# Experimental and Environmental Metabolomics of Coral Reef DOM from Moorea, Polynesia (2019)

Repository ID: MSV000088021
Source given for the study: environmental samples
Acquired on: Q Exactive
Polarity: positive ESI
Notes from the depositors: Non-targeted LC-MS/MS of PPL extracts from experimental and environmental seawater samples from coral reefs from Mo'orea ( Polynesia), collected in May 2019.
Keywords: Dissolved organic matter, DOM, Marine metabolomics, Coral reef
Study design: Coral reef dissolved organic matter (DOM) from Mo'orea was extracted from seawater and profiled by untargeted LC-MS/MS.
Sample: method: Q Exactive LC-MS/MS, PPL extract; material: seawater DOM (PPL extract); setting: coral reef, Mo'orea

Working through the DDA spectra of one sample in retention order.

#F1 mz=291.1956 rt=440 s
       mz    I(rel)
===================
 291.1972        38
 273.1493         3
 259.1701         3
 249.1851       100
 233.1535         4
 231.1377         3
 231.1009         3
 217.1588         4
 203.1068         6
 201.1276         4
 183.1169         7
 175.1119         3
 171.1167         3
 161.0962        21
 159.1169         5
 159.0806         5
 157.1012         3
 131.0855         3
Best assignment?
Ion formula C18H27O3+; adduct and structure open. Estimated probability 1.00.
Peaks: 159.0806 = C11H11O+ (loss of C7H16O2) | 159.1169 = C12H15+ (loss of C6H12O3) | 161.0962 = C11H13O+ (loss of C7H14O2) | 203.1068 = C13H15O2+ (loss of C5H12O) | 217.1588 = C15H21O+ (loss of C3H6O2) | 233.1535 = C15H21O2+ (loss of C3H6O) | 249.1851 = C16H25O2+ (loss of C2H2O) | 291.1972 = C18H27O3+ precursor

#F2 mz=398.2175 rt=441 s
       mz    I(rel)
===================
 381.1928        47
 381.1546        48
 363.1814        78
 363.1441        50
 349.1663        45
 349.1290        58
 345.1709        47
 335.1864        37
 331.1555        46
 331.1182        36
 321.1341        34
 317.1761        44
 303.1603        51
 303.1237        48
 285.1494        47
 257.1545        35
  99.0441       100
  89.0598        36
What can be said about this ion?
Ion C20H32NO7+, likely [M+NH4]+ of C20H28O7; structure open. Estimated probability 0.96.
Peaks: 89.0598 = C4H9O2+ | 99.0441 = C5H7O2+ | 257.1545 = C17H21O2+ (loss of C3H11NO5) | 285.1494 = C18H21O3+ (loss of C2H11NO4) | 303.1237 = C17H19O5+ (loss of C3H13NO2) | 303.1603 = C18H23O4+ (loss of C2H9NO3) | 317.1761 = C19H25O4+ (loss of CH7NO3) | 321.1341 = C17H21O6+ (loss of C3H11NO) | 331.1555 = C19H23O5+ (loss of CH9NO2) | 335.1864 = C19H27O5+ (loss of CH5NO2) | 345.1709 = C20H25O5+ (loss of 2 H2O + NH3) | 349.1663 = C19H25O6+ (loss of CH7NO) | 363.1814 = C20H27O6+ (loss of H2O + NH3)

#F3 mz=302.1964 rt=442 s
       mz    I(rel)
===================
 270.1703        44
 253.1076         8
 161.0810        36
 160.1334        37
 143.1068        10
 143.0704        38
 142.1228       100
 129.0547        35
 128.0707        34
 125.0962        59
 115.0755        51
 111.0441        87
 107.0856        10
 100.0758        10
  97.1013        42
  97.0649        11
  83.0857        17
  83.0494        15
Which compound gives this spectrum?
Ion C15H28NO5+, likely [M+H]+ of C15H27NO5; structure open. Estimated probability 0.90.
Peaks: 83.0494 = C5H7O+ | 83.0857 = C6H11+ | 97.0649 = C6H9O+ | 97.1013 = C7H13+ | 100.0758 = C5H10NO+ | 107.0856 = C8H11+ (loss of C7H17NO5) | 111.0441 = C6H7O2+ (loss of C9H21NO3) | 115.0755 = C6H11O2+ (loss of C9H17NO3) | 125.0962 = C8H13O+ (loss of C7H15NO4) | 128.0707 = C6H10NO2+ (loss of C9H18O3) | 129.0547 = C6H9O3+ (loss of C9H19NO2) | 142.1228 = C8H16NO+ (loss of C7H12O4) | 143.0704 = C7H11O3+ (loss of C8H17NO2) | 143.1068 = C8H15O2+ (loss of C7H13NO3) | 160.1334 = C8H18NO2+ (loss of C7H10O3) | 161.0810 = C7H13O4+ (loss of C8H15NO) | 270.1703 = C14H24NO4+ (loss of CH4O)

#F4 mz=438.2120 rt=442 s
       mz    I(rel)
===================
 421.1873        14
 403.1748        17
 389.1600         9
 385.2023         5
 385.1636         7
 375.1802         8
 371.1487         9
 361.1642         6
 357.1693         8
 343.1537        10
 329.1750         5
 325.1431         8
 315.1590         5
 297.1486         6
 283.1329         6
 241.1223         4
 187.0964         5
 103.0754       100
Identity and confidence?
Ion C22H32NO8+, likely [M+NH4]+ of C22H28O8; structure open. Estimated probability 0.93.
Peaks: 103.0754 = C5H11O2+ | 187.0964 = C9H15O4+ | 241.1223 = C16H17O2+ (loss of C6H15NO6) | 297.1486 = C19H21O3+ (loss of C3H11NO5) | 315.1590 = C19H23O4+ (loss of C3H9NO4) | 325.1431 = C20H21O4+ (loss of C2H11NO4) | 329.1750 = C20H25O4+ (loss of C2H7NO4) | 343.1537 = C20H23O5+ (loss of C2H9NO3) | 357.1693 = C21H25O5+ (loss of CH7NO3) | 361.1642 = C20H25O6+ (loss of C2H7NO2) | 371.1487 = C21H23O6+ (loss of CH9NO2) | 375.1802 = C21H27O6+ (loss of CH5NO2) | 385.1636 = C22H25O6+ (loss of 2 H2O + NH3) | 389.1600 = C21H25O7+ (loss of CH7NO) | 403.1748 = C22H27O7+ (loss of H2O + NH3) | 421.1873 = C22H29O8+ (loss of NH3)

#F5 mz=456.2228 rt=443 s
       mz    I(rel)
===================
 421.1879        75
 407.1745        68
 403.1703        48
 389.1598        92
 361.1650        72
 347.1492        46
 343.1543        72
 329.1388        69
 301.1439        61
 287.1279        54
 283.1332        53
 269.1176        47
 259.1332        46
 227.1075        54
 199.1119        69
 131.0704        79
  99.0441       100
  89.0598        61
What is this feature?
Ion C22H34NO9+, likely [M+NH4]+ of C22H30O9; structure open. Estimated probability 0.95.
Peaks: 89.0598 = C4H9O2+ | 99.0441 = C5H7O2+ | 131.0704 = C6H11O3+ | 199.1119 = C14H15O+ | 227.1075 = C15H15O2+ | 259.1332 = C16H19O3+ (loss of C6H15NO6) | 329.1388 = C19H21O5+ (loss of C3H13NO4) | 343.1543 = C20H23O5+ (loss of C2H11NO4) | 347.1492 = C19H23O6+ (loss of C3H11NO3) | 361.1650 = C20H25O6+ (loss of C2H9NO3) | 389.1598 = C21H25O7+ (loss of CH9NO2)

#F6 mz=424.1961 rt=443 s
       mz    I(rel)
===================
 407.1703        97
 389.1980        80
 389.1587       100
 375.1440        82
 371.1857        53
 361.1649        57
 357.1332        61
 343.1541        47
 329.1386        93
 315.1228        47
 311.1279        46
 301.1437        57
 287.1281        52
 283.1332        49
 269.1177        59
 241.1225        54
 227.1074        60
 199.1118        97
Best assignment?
Ion C21H30NO8+, likely [M+NH4]+ of C21H26O8; structure open. Estimated probability 0.96.
Peaks: 199.1118 = C14H15O+ | 227.1074 = C15H15O2+ (loss of C6H15NO6) | 241.1225 = C16H17O2+ (loss of C5H13NO6) | 283.1332 = C18H19O3+ (loss of C3H11NO5) | 287.1281 = C17H19O4+ (loss of C4H11NO4) | 301.1437 = C18H21O4+ (loss of C3H9NO4) | 311.1279 = C19H19O4+ (loss of C2H11NO4) | 315.1228 = C18H19O5+ (loss of C3H11NO3) | 329.1386 = C19H21O5+ (loss of C2H9NO3) | 343.1541 = C20H23O5+ (loss of CH7NO3) | 357.1332 = C20H21O6+ (loss of CH9NO2) | 361.1649 = C20H25O6+ (loss of CH5NO2) | 375.1440 = C20H23O7+ (loss of CH7NO) | 389.1587 = C21H25O7+ (loss of H2O + NH3) | 407.1703 = C21H27O8+ (loss of NH3)

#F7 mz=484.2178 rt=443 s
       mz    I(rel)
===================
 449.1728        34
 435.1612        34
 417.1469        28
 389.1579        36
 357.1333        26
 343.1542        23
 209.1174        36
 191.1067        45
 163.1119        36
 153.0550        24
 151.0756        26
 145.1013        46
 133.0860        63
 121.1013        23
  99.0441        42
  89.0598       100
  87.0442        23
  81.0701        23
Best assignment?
Ion C23H34NO10+, likely [M+NH4]+ of C23H30O10; structure open. Estimated probability 0.97.
Peaks: 81.0701 = C6H9+ | 87.0442 = C4H7O2+ | 89.0598 = C4H9O2+ | 99.0441 = C5H7O2+ | 121.1013 = C9H13+ | 133.0860 = C6H13O3+ | 145.1013 = C11H13+ | 151.0756 = C9H11O2+ | 153.0550 = C8H9O3+ | 163.1119 = C11H15O+ | 191.1067 = C12H15O2+ | 209.1174 = C12H17O3+ | 343.1542 = C20H23O5+ (loss of C3H11NO5) | 357.1333 = C20H21O6+ (loss of C3H13NO4)

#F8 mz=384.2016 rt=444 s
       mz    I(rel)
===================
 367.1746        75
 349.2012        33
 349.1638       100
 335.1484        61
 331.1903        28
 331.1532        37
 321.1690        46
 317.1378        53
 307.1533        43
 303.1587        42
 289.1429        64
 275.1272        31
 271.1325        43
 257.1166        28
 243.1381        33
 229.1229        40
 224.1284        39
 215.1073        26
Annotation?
Ion formula C19H30NO7+; adduct and structure open. Estimated probability 1.00.
Peaks: 224.1284 = C12H18NO3+ (loss of C7H12O4) | 243.1381 = C16H19O2+ (loss of C3H11NO5) | 257.1166 = C16H17O3+ (loss of C3H13NO4) | 271.1325 = C17H19O3+ (loss of C2H11NO4) | 275.1272 = C16H19O4+ (loss of C3H11NO3) | 289.1429 = C17H21O4+ (loss of C2H9NO3) | 303.1587 = C18H23O4+ (loss of CH7NO3) | 307.1533 = C17H23O5+ (loss of C2H7NO2) | 317.1378 = C18H21O5+ (loss of CH9NO2) | 321.1690 = C18H25O5+ (loss of CH5NO2) | 331.1532 = C19H23O5+ (loss of 2 H2O + NH3) | 335.1484 = C18H23O6+ (loss of CH7NO) | 349.1638 = C19H25O6+ (loss of H2O + NH3) | 367.1746 = C19H27O7+ (loss of NH3)

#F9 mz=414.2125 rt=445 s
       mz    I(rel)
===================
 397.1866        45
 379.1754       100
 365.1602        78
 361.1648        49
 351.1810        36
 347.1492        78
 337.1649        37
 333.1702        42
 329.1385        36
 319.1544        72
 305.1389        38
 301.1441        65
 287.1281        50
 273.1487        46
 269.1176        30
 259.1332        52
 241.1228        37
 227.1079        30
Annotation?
Ion C20H32NO8+, likely [M+NH4]+ of C20H28O8; structure open. Estimated probability 0.99.
Peaks: 227.1079 = C15H15O2+ (loss of C5H17NO6) | 269.1176 = C17H17O3+ (loss of C3H15NO5) | 273.1487 = C17H21O3+ (loss of C3H11NO5) | 287.1281 = C17H19O4+ (loss of C3H13NO4) | 301.1441 = C18H21O4+ (loss of C2H11NO4) | 305.1389 = C17H21O5+ (loss of C3H11NO3) | 319.1544 = C18H23O5+ (loss of C2H9NO3) | 329.1385 = C19H21O5+ (loss of CH11NO3) | 333.1702 = C19H25O5+ (loss of CH7NO3) | 337.1649 = C18H25O6+ (loss of C2H7NO2) | 347.1492 = C19H23O6+ (loss of CH9NO2) | 351.1810 = C19H27O6+ (loss of CH5NO2) | 361.1648 = C20H25O6+ (loss of 2 H2O + NH3) | 365.1602 = C19H25O7+ (loss of CH7NO) | 379.1754 = C20H27O7+ (loss of H2O + NH3) | 397.1866 = C20H29O8+ (loss of NH3)

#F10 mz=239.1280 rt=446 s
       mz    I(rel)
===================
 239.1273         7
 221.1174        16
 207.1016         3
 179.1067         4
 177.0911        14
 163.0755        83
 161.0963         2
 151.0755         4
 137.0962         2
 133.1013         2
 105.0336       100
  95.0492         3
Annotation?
Ion C13H19O4+, likely [M+H]+ of C13H18O4; structure open. Estimated probability 0.95.
Peaks: 105.0336 = C7H5O+ (loss of C6H14O3) | 151.0755 = C9H11O2+ (loss of C4H8O2) | 163.0755 = C10H11O2+ (loss of C3H8O2) | 177.0911 = C11H13O2+ (loss of C2H6O2) | 221.1174 = C13H17O3+ (loss of H2O) | 239.1273 = C13H19O4+ precursor

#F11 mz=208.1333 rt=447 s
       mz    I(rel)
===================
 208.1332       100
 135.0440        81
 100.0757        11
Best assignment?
Ion formula C12H18NO2+; adduct and structure open. Likely class: Benzene and substituted derivatives. Estimated probability 1.00.
Peaks: 100.0757 = C5H10NO+ (loss of C7H8O) | 135.0440 = C8H7O2+ (loss of C4H11N) | 208.1332 = C12H18NO2+ precursor

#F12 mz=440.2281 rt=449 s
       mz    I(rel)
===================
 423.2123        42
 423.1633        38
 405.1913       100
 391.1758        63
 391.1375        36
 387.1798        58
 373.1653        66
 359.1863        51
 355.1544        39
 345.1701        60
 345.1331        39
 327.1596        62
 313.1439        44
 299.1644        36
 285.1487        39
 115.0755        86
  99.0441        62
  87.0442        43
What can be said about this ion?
Ion C22H34NO8+, likely [M+NH4]+ of C22H30O8; structure open. Estimated probability 0.95.
Peaks: 87.0442 = C4H7O2+ | 99.0441 = C5H7O2+ | 115.0755 = C6H11O2+ | 299.1644 = C19H23O3+ (loss of C3H11NO5) | 313.1439 = C19H21O4+ (loss of C3H13NO4) | 327.1596 = C20H23O4+ (loss of C2H11NO4) | 345.1331 = C19H21O6+ (loss of C3H13NO2) | 345.1701 = C20H25O5+ (loss of C2H9NO3) | 355.1544 = C21H23O5+ (loss of CH11NO3) | 359.1863 = C21H27O5+ (loss of CH7NO3) | 373.1653 = C21H25O6+ (loss of CH9NO2) | 387.1798 = C22H27O6+ (loss of 2 H2O + NH3) | 391.1758 = C21H27O7+ (loss of CH7NO) | 405.1913 = C22H29O7+ (loss of H2O + NH3)

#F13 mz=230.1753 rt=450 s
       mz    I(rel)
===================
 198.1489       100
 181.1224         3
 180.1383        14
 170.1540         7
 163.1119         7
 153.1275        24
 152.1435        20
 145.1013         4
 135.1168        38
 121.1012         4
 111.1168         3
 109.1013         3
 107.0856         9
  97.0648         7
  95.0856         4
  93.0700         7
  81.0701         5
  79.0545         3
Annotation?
Ion C12H24NO3+, likely [M+H]+ of C12H23NO3; structure open. Estimated probability 1.00.
Peaks: 81.0701 = C6H9+ (loss of C6H15NO3) | 93.0700 = C7H9+ (loss of C5H15NO3) | 95.0856 = C7H11+ (loss of C5H13NO3) | 97.0648 = C6H9O+ (loss of C6H15NO2) | 107.0856 = C8H11+ (loss of C4H13NO3) | 135.1168 = C10H15+ (loss of C2H9NO3) | 152.1435 = C10H18N+ (loss of C2H6O3) | 153.1275 = C10H17O+ (loss of C2H7NO2) | 163.1119 = C11H15O+ (loss of CH9NO2) | 170.1540 = C10H20NO+ (loss of C2H4O2) | 180.1383 = C11H18NO+ (loss of CH6O2) | 198.1489 = C11H20NO2+ (loss of CH4O)

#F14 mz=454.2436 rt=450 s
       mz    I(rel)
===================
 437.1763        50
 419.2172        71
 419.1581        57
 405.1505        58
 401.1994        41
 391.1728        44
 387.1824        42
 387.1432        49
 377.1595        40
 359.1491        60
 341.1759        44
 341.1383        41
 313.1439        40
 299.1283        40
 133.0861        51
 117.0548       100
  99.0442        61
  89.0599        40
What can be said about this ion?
Ion C23H36NO8+, likely [M+NH4]+ of C23H32O8; structure open. Estimated probability 0.91.
Peaks: 89.0599 = C4H9O2+ | 99.0442 = C5H7O2+ | 117.0548 = C5H9O3+ | 133.0861 = C6H13O3+ | 341.1383 = C20H21O5+ (loss of C3H15NO3) | 341.1759 = C21H25O4+ (loss of C2H11NO4) | 359.1491 = C20H23O6+ (loss of C3H13NO2) | 377.1595 = C20H25O7+ (loss of C3H11NO)

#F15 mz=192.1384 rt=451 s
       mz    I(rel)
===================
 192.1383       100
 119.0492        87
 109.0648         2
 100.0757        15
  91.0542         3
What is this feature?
[M+H]+ of C12H17NO: DEET, CCN(CC)C(=O)c1cccc(C)c1. Estimated probability 0.94.
Peaks: 100.0757 = C5H10NO+ (piece *C(=O)N(CC)CC) | 119.0492 = C8H7O+ (piece *C(=O)c1cccc(C)c1) | 192.1383 = C12H18NO+ precursor
Ranked candidates for C12H17NO [M+H]+: 94% DEET, CCN(CC)C(=O)c1cccc(C)c1 | 6% none of these

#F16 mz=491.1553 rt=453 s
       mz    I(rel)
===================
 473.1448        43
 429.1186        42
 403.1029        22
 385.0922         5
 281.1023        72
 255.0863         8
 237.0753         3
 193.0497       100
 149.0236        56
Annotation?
Ion formula C24H27O11+; adduct and structure open. Estimated probability 0.99.
Peaks: 149.0236 = C8H5O3+ | 193.0497 = C10H9O4+ | 255.0863 = C12H15O6+ | 281.1023 = C14H17O6+ | 385.0922 = C20H17O8+ (loss of C4H10O3) | 403.1029 = C20H19O9+ (loss of C4H8O2) | 429.1186 = C22H21O9+ (loss of C2H6O2) | 473.1448 = C24H25O10+ (loss of H2O)

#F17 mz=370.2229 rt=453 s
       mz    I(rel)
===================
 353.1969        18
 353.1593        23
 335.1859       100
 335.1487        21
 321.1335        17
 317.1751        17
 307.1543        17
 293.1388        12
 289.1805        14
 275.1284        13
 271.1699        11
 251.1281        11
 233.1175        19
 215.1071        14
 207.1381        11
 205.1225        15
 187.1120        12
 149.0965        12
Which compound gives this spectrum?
Ion C19H32NO6+, likely [M+NH4]+ of C19H28O6; structure open. Estimated probability 0.97.
Peaks: 149.0965 = C10H13O+ | 187.1120 = C13H15O+ (loss of C6H17NO5) | 205.1225 = C13H17O2+ (loss of C6H15NO4) | 207.1381 = C13H19O2+ (loss of C6H13NO4) | 251.1281 = C14H19O4+ (loss of C5H13NO2) | 271.1699 = C18H23O2+ (loss of CH9NO4) | 275.1284 = C16H19O4+ (loss of C3H13NO2) | 289.1805 = C18H25O3+ (loss of CH7NO3) | 293.1388 = C16H21O5+ (loss of C3H11NO) | 307.1543 = C17H23O5+ (loss of C2H9NO) | 317.1751 = C19H25O4+ (loss of 2 H2O + NH3) | 335.1859 = C19H27O5+ (loss of H2O + NH3) | 353.1969 = C19H29O6+ (loss of NH3)

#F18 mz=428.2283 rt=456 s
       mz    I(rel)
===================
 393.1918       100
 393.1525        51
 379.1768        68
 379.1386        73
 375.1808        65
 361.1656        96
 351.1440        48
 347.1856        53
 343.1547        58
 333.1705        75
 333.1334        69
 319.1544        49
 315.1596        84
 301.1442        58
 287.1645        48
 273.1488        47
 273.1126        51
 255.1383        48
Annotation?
Ion C21H34NO8+, likely [M+NH4]+ of C21H30O8; structure open. Estimated probability 0.91.
Peaks: 287.1645 = C18H23O3+ (loss of C3H11NO5) | 301.1442 = C18H21O4+ (loss of C3H13NO4) | 315.1596 = C19H23O4+ (loss of C2H11NO4) | 319.1544 = C18H23O5+ (loss of C3H11NO3) | 333.1334 = C18H21O6+ (loss of C3H13NO2) | 333.1705 = C19H25O5+ (loss of C2H9NO3) | 343.1547 = C20H23O5+ (loss of CH11NO3) | 347.1856 = C20H27O5+ (loss of CH7NO3) | 351.1440 = C18H23O7+ (loss of C3H11NO) | 361.1656 = C20H25O6+ (loss of CH9NO2) | 375.1808 = C21H27O6+ (loss of 2 H2O + NH3) | 379.1768 = C20H27O7+ (loss of CH7NO) | 393.1918 = C21H29O7+ (loss of H2O + NH3)

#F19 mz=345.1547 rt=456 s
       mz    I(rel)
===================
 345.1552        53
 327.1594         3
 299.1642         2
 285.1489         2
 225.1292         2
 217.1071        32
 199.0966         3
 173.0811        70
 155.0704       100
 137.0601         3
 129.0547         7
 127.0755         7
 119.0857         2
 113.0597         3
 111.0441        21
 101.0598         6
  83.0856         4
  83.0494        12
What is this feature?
Ion formula C16H25O8+; adduct and structure open. Estimated probability 0.99.
Peaks: 83.0494 = C5H7O+ | 101.0598 = C5H9O2+ | 111.0441 = C6H7O2+ | 127.0755 = C7H11O2+ | 129.0547 = C6H9O3+ | 155.0704 = C8H11O3+ (loss of C8H14O5) | 173.0811 = C8H13O4+ (loss of C8H12O4) | 217.1071 = C10H17O5+ (loss of C6H8O3) | 345.1552 = C16H25O8+ precursor

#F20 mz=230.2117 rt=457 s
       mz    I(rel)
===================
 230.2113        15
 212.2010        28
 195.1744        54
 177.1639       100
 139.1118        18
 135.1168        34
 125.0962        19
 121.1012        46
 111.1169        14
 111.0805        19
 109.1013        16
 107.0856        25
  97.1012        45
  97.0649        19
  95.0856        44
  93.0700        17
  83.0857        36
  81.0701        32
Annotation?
Ion formula C13H28NO2+; adduct and structure open. Estimated probability 0.99.
Peaks: 81.0701 = C6H9+ (loss of C7H19NO2) | 83.0857 = C6H11+ (loss of C7H17NO2) | 93.0700 = C7H9+ (loss of C6H19NO2) | 95.0856 = C7H11+ (loss of C6H17NO2) | 97.0649 = C6H9O+ (loss of C7H19NO) | 97.1012 = C7H13+ (loss of C6H15NO2) | 107.0856 = C8H11+ (loss of C5H17NO2) | 109.1013 = C8H13+ (loss of C5H15NO2) | 111.0805 = C7H11O+ (loss of C6H17NO) | 111.1169 = C8H15+ (loss of C5H13NO2) | 121.1012 = C9H13+ (loss of C4H15NO2) | 125.0962 = C8H13O+ (loss of C5H15NO) | 135.1168 = C10H15+ (loss of C3H13NO2) | 177.1639 = C13H21+ (loss of 2 H2O + NH3) | 195.1744 = C13H23O+ (loss of H2O + NH3) | 212.2010 = C13H26NO+ (loss of H2O) | 230.2113 = C13H28NO2+ precursor

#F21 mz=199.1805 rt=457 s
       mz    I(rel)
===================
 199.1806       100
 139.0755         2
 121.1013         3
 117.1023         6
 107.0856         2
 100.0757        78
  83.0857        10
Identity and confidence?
Ion C11H23N2O+, likely [M+H]+ of C11H22N2O; structure open. Estimated probability 0.99.
Peaks: 83.0857 = C6H11+ (loss of C5H12N2O) | 100.0757 = C5H10NO+ (loss of C6H13N) | 117.1023 = C5H13N2O+ (loss of C6H10) | 199.1806 = C11H23N2O+ precursor

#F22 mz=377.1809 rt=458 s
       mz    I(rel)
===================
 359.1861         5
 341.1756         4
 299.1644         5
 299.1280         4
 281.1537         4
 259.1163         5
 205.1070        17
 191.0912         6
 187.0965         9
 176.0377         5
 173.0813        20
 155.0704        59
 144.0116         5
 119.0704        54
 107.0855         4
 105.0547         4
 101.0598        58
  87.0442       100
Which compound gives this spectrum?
Ion C17H29O9+, likely [M+H]+ of C17H28O9; structure open. Estimated probability 0.99.
Peaks: 87.0442 = C4H7O2+ | 101.0598 = C5H9O2+ | 105.0547 = C4H9O3+ | 107.0855 = C8H11+ | 119.0704 = C5H11O3+ | 155.0704 = C8H11O3+ | 173.0813 = C8H13O4+ | 187.0965 = C9H15O4+ (loss of C8H14O5) | 191.0912 = C8H15O5+ (loss of C9H14O4) | 205.1070 = C9H17O5+ (loss of C8H12O4)

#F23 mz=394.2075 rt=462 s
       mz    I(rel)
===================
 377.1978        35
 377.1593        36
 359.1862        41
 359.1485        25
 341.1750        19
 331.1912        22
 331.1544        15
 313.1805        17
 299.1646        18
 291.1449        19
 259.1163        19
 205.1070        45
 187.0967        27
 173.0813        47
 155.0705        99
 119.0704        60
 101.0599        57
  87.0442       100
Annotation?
Ion C17H32NO9+, likely [M+NH4]+ of C17H28O9; structure open. Estimated probability 0.97.
Peaks: 87.0442 = C4H7O2+ | 101.0599 = C5H9O2+ | 119.0704 = C5H11O3+ | 155.0705 = C8H11O3+ | 173.0813 = C8H13O4+ | 187.0967 = C9H15O4+ | 205.1070 = C9H17O5+ (loss of C8H15NO4) | 291.1449 = C13H23O7+ (loss of C4H9NO2)

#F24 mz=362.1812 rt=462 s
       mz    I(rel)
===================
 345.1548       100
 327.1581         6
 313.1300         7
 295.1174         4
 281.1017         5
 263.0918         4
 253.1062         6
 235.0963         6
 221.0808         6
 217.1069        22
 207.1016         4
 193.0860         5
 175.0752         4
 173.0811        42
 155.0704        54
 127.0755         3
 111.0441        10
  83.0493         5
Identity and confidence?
Ion C16H28NO8+, likely [M+NH4]+ of C16H24O8; structure open. Estimated probability 0.96.
Peaks: 83.0493 = C5H7O+ | 111.0441 = C6H7O2+ | 155.0704 = C8H11O3+ | 173.0811 = C8H13O4+ (loss of C8H15NO4) | 193.0860 = C11H13O3+ (loss of C5H15NO5) | 217.1069 = C10H17O5+ (loss of C6H11NO3) | 235.0963 = C13H15O4+ (loss of C3H13NO4) | 281.1017 = C14H17O6+ (loss of C2H11NO2) | 295.1174 = C15H19O6+ (loss of CH9NO2) | 345.1548 = C16H25O8+ (loss of NH3)
Ranked candidates for C16H24O8 [M+NH4]+: 42% 1,4,11,14-tetraoxacycloicosane-5,10,15,20-tetrone, O=C1CCCCC(=O)OCCOC(=O)CCCCC(=O)OCCO1 | 3% 1,6,11,16-tetraoxacycloicosane-2,5,12,15-tetrone, O=C1CCC(=O)OCCCCOC(=O)CCC(=O)OCCCCO1 | 55% none of these

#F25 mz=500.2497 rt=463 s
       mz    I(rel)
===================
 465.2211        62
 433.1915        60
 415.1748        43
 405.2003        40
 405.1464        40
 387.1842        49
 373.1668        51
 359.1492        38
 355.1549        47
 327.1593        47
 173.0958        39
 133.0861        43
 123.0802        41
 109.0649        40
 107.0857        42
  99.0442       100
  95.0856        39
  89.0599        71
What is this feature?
Ion formula C24H38NO10+; adduct and structure open. Estimated probability 0.98.
Peaks: 89.0599 = C4H9O2+ | 95.0856 = C7H11+ | 99.0442 = C5H7O2+ | 107.0857 = C8H11+ | 109.0649 = C7H9O+ | 123.0802 = C8H11O+ | 133.0861 = C6H13O3+ | 173.0958 = C12H13O+ | 355.1549 = C21H23O5+ (loss of C3H15NO5) | 405.2003 = C18H31NO9+• | 415.1748 = C23H27O7+ (loss of CH11NO3)

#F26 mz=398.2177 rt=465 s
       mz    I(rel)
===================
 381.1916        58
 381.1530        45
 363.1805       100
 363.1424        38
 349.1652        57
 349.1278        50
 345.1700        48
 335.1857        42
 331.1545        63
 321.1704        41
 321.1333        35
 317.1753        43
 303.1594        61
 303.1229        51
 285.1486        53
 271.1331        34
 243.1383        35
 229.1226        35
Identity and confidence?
Ion C20H32NO7+, likely [M+NH4]+ of C20H28O7; structure open. Estimated probability 0.99.
Peaks: 271.1331 = C17H19O3+ (loss of C3H13NO4) | 285.1486 = C18H21O3+ (loss of C2H11NO4) | 303.1229 = C17H19O5+ (loss of C3H13NO2) | 303.1594 = C18H23O4+ (loss of C2H9NO3) | 317.1753 = C19H25O4+ (loss of CH7NO3) | 321.1333 = C17H21O6+ (loss of C3H11NO) | 321.1704 = C18H25O5+ (loss of C2H7NO2) | 331.1545 = C19H23O5+ (loss of CH9NO2) | 335.1857 = C19H27O5+ (loss of CH5NO2) | 345.1700 = C20H25O5+ (loss of 2 H2O + NH3) | 349.1652 = C19H25O6+ (loss of CH7NO) | 363.1805 = C20H27O6+ (loss of H2O + NH3) | 381.1916 = C20H29O7+ (loss of NH3)

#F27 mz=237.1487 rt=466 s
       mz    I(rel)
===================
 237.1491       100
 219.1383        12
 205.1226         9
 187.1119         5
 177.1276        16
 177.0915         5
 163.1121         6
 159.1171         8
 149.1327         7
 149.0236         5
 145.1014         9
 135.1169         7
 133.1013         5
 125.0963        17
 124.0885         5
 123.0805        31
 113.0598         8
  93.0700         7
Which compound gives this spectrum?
Ion C14H21O3+, likely [M+H]+ of C14H20O3; structure open. Estimated probability 0.98.
Peaks: 93.0700 = C7H9+ (loss of C7H12O3) | 113.0598 = C6H9O2+ (loss of C8H12O) | 123.0805 = C8H11O+ (loss of C6H10O2) | 125.0963 = C8H13O+ (loss of C6H8O2) | 133.1013 = C10H13+ (loss of C4H8O3) | 135.1169 = C10H15+ (loss of C4H6O3) | 145.1014 = C11H13+ (loss of C3H8O3) | 149.1327 = C11H17+ (loss of C3H4O3) | 159.1171 = C12H15+ (loss of C2H6O3) | 163.1121 = C11H15O+ (loss of C3H6O2) | 177.0915 = C11H13O2+ (loss of C3H8O) | 177.1276 = C12H17O+ (loss of C2H4O2) | 187.1119 = C13H15O+ (loss of CH6O2) | 205.1226 = C13H17O2+ (loss of CH4O) | 219.1383 = C14H19O2+ (loss of H2O) | 237.1491 = C14H21O3+ precursor

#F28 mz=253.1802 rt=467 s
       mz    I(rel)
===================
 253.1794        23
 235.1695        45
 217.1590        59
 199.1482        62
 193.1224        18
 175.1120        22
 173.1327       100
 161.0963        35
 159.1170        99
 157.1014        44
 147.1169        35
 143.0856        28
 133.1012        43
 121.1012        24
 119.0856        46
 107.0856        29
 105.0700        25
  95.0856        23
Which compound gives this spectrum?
Ion formula C15H25O3+; adduct and structure open. May be an in-source fragment. Estimated probability 1.00.
Peaks: 95.0856 = C7H11+ (loss of C8H14O3) | 105.0700 = C8H9+ (loss of C7H16O3) | 107.0856 = C8H11+ (loss of C7H14O3) | 119.0856 = C9H11+ (loss of C6H14O3) | 121.1012 = C9H13+ (loss of C6H12O3) | 133.1012 = C10H13+ (loss of C5H12O3) | 147.1169 = C11H15+ (loss of C4H10O3) | 157.1014 = C12H13+ (loss of C3H12O3) | 159.1170 = C12H15+ (loss of C3H10O3) | 173.1327 = C13H17+ (loss of C2H8O3) | 175.1120 = C12H15O+ (loss of C3H10O2) | 193.1224 = C12H17O2+ (loss of C3H8O) | 199.1482 = C15H19+ (loss of 3 H2O) | 217.1590 = C15H21O+ (loss of 2 H2O) | 235.1695 = C15H23O2+ (loss of H2O) | 253.1794 = C15H25O3+ precursor

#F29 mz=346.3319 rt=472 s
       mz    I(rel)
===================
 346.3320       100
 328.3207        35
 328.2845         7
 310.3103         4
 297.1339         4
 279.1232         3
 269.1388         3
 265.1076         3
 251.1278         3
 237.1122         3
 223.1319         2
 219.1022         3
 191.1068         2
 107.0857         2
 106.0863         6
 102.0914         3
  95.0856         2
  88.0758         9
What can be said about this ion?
Ion formula C20H44NO3+; adduct and structure open. Estimated probability 0.95.
Peaks: 88.0758 = C4H10NO+ | 95.0856 = C7H11+ | 102.0914 = C5H12NO+ | 106.0863 = C4H12NO2+ | 107.0857 = C8H11+ | 310.3103 = C20H40NO+ (loss of 2 H2O) | 328.3207 = C20H42NO2+ (loss of H2O) | 346.3320 = C20H44NO3+ precursor
